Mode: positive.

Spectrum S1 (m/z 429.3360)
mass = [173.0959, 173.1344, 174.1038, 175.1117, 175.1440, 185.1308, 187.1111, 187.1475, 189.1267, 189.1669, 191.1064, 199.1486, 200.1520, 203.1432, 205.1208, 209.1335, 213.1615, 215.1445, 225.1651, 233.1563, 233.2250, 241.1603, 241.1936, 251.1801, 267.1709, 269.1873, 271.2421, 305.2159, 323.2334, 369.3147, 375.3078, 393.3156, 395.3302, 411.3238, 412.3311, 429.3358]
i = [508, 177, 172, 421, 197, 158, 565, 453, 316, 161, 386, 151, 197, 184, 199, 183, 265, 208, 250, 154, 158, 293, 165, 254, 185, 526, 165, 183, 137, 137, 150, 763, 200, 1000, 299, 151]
ion = ["C12H13O+", "", "C12H14O+•", "C12H15O+", "", "", "C13H15O+", "C14H19+", "C13H17O+", "", "C12H15O2+", "C15H19+", "", "C14H19O+", "", "", "", "", "", "", "", "", "", "", "", "", "C20H31+", "", "", "C26H41O+ loss of C2H4O2", "", "C28H41O+ loss of 2 H2O", "", "C28H43O2+ loss of H2O", "", "C28H45O3+ (precursor)"]
-> Ion C28H45O3+, likely [M+H]+ of C28H44O3; structure open. RT 8.9 min.

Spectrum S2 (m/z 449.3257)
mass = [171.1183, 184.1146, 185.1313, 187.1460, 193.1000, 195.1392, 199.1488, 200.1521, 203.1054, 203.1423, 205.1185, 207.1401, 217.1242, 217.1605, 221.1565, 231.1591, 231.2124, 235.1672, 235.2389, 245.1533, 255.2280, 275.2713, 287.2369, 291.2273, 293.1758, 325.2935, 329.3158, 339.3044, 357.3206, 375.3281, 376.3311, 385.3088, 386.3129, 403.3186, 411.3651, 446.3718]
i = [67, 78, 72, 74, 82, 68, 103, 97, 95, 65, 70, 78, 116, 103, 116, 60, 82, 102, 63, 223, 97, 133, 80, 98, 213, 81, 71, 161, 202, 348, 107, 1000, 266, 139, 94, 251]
ion = ["", "", "", "", "", "", "C15H19+", "", "", "C14H19O+", "", "", "", "", "", "C12H23O4+", "", "", "", "C16H21O2+", "", "", "C20H31O+", "", "C17H25O4+", "", "", "C25H39+", "", "", "", "C26H41O2+ loss of CH2O2 + H2O", "", "C26H43O3+ loss of CH2O2", "", ""]
-> The ion is C27H45O5+. RT 7.4 min.

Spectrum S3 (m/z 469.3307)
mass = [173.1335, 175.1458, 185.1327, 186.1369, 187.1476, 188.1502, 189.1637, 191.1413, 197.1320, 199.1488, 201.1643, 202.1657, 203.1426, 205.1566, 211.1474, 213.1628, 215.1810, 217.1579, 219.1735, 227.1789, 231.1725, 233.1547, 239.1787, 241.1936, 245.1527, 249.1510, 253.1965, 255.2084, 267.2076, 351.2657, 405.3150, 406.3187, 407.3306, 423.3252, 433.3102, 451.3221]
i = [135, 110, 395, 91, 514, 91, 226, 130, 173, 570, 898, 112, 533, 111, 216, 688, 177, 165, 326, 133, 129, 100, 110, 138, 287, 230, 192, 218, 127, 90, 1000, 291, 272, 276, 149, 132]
ion = ["", "", "C14H17+", "", "C14H19+", "", "C14H21+", "", "C15H17+", "C15H19+", "C15H21+", "", "C14H19O+", "", "C16H19+", "C16H21+", "", "C15H21O+", "C15H23O+", "C17H23+", "", "", "C18H23+", "", "C16H21O2+", "", "", "", "", "", "C29H41O+ loss of CH2O2 + H2O", "", "C29H43O+ loss of CH2O3", "C29H43O2+ loss of CH2O2", "C30H41O2+ loss of 2 H2O", "C30H43O3+ loss of H2O"]
-> The ion is C30H45O4+. RT 4.9 min.

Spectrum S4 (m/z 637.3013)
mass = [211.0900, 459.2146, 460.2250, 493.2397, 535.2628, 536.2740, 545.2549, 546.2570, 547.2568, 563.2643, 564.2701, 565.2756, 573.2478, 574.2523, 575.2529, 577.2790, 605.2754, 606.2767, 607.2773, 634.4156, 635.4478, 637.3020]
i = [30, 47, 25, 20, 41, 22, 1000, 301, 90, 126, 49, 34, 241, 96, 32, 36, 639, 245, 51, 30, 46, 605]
ion = ["", "", "", "", "", "", "C34H33N4O3+ loss of C3H8O3", "", "", "C34H35N4O4+ loss of C3H6O2", "", "", "C35H33N4O4+ loss of C2H8O2", "", "", "", "C36H37N4O5+ loss of CH4O", "", "", "", "", "C37H41N4O6+ (precursor)"]
-> Ion C37H41N4O6+, likely [M+H]+ of C37H40N4O6; structure open. Class: Tetrapyrroles and derivatives. RT 9.1 min.
Structure candidates for C37H40N4O6 [M+H]+, most likely first: C=Cc1c(C)c2cc3[nH]c(cc4nc(c(CC(=O)OC)c5nc(cc1[nH]2)C(C)=C5C(=O)OC)C(CCC(=O)OC)C4C)c(C)c3C=C 0.33 | C=Cc1cc2cc3[nH]c(cc4nc(cc5nc(cc1[nH]2)C(C)=C5CCC(=O)OC)C(CCC(=O)OC)=C4C)c(C)c3CCC(=O)OC 0.03 | something else 0.64

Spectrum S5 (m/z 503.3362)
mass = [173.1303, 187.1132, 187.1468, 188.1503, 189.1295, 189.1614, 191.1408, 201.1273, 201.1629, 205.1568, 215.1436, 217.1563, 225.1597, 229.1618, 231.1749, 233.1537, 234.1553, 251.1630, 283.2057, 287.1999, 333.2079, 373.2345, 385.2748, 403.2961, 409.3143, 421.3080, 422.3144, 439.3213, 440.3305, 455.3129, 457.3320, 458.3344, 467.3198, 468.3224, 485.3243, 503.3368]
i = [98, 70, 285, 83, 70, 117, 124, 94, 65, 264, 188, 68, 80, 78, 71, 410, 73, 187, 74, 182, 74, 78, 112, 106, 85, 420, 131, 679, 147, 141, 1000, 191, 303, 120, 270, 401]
ion = ["", "", "", "", "", "", "", "C14H17O+", "C15H21+", "", "C15H19O+", "", "", "", "C16H23O+", "C15H21O2+", "", "C15H23O3+", "C20H27O+", "C19H27O2+", "", "", "C25H37O3+", "", "", "C29H41O2+ loss of CH6O4", "", "C29H43O3+ loss of CH2O2 + H2O", "", "C29H43O4+ loss of CH4O2", "C29H45O4+ loss of CH2O2", "", "", "", "C30H45O5+ loss of H2O", "C30H47O6+ (precursor)"]
-> The ion is C30H47O6+. RT 5.1 min.
Structure candidates for C30H46O6 [M+H]+, most likely first: Medicagenic acid, CC1(C)CCC2(C(=O)O)CCC3(C)C(=CCC4C5(C)CC(O)C(O)C(C)(C(=O)O)C5CCC43C)C2C1 0.13 | CC1CCC2(C(=O)O)CCC3(C)C(=CC(=O)C4C5(C)CC(O)C(O)C(C)(C)C5CCC43C)C2C1(C)O 0.04 | something else 0.83

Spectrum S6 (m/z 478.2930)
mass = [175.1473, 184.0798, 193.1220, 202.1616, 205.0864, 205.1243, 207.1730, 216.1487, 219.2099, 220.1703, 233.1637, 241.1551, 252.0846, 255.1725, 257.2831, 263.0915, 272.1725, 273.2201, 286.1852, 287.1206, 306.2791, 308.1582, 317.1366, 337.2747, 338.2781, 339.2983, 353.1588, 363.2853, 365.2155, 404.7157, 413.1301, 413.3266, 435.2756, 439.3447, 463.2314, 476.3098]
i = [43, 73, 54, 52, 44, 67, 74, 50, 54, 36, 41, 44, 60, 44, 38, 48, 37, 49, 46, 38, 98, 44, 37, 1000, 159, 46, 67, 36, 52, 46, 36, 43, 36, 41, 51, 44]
ion = ["C13H19+", "", "C12H17O2+", "", "C12H13O3+", "", "", "", "C16H27+", "", "", "C10H26O4P+", "", "C11H28O4P+", "", "", "", "", "", "", "C20H36NO+", "", "", "C21H37O3+", "", "", "", "", "", "", "", "", "", "", "", ""]
-> Lipid: LPE 18:2 (C23H44NO7P, [M+H]+). RT 6.2 min.

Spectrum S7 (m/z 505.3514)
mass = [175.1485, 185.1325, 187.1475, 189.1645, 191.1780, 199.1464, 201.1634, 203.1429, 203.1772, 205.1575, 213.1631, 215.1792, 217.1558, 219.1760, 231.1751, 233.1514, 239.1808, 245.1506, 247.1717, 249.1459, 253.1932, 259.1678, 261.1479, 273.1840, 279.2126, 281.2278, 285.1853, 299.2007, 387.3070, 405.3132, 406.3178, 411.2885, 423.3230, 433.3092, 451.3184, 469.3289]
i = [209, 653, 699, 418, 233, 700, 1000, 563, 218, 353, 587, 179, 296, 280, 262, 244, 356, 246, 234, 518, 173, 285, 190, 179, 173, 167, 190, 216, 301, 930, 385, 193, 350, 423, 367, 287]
ion = ["C13H19+", "C14H17+", "C14H19+", "C14H21+", "", "", "C15H21+", "C14H19O+", "", "C14H21O+", "C16H21+", "C16H23+", "", "", "C16H23O+", "", "", "", "", "", "", "C17H23O2+", "C16H21O3+", "C18H25O2+", "", "", "C19H25O2+", "C20H27O2+", "", "C29H41O+", "", "C27H39O3+ loss of C3H10O3", "", "C30H41O2+ loss of H8O4", "C30H43O3+ loss of 3 H2O", "C30H45O4+ loss of 2 H2O"]
-> Ion C30H49O6+, likely [M+H]+ of C30H48O6; structure open. RT 5.2 min.

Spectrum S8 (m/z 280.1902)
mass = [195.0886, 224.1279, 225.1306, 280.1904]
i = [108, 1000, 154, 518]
ion = ["C10H13NO3+•", "C12H18NO3+ loss of C4H8", "", "C16H26NO3+ (precursor)"]
-> Ion C16H26NO3+, likely [M+H]+ of C16H25NO3; structure open. RT 6.5 min.

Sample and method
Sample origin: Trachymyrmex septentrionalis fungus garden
Mass spectrometer: maXis
Sample metadata: method: C18 reversed phase, ESI, maXis Q-TOF; extract: dichloromethane/methanol; material: fungus garden
Project: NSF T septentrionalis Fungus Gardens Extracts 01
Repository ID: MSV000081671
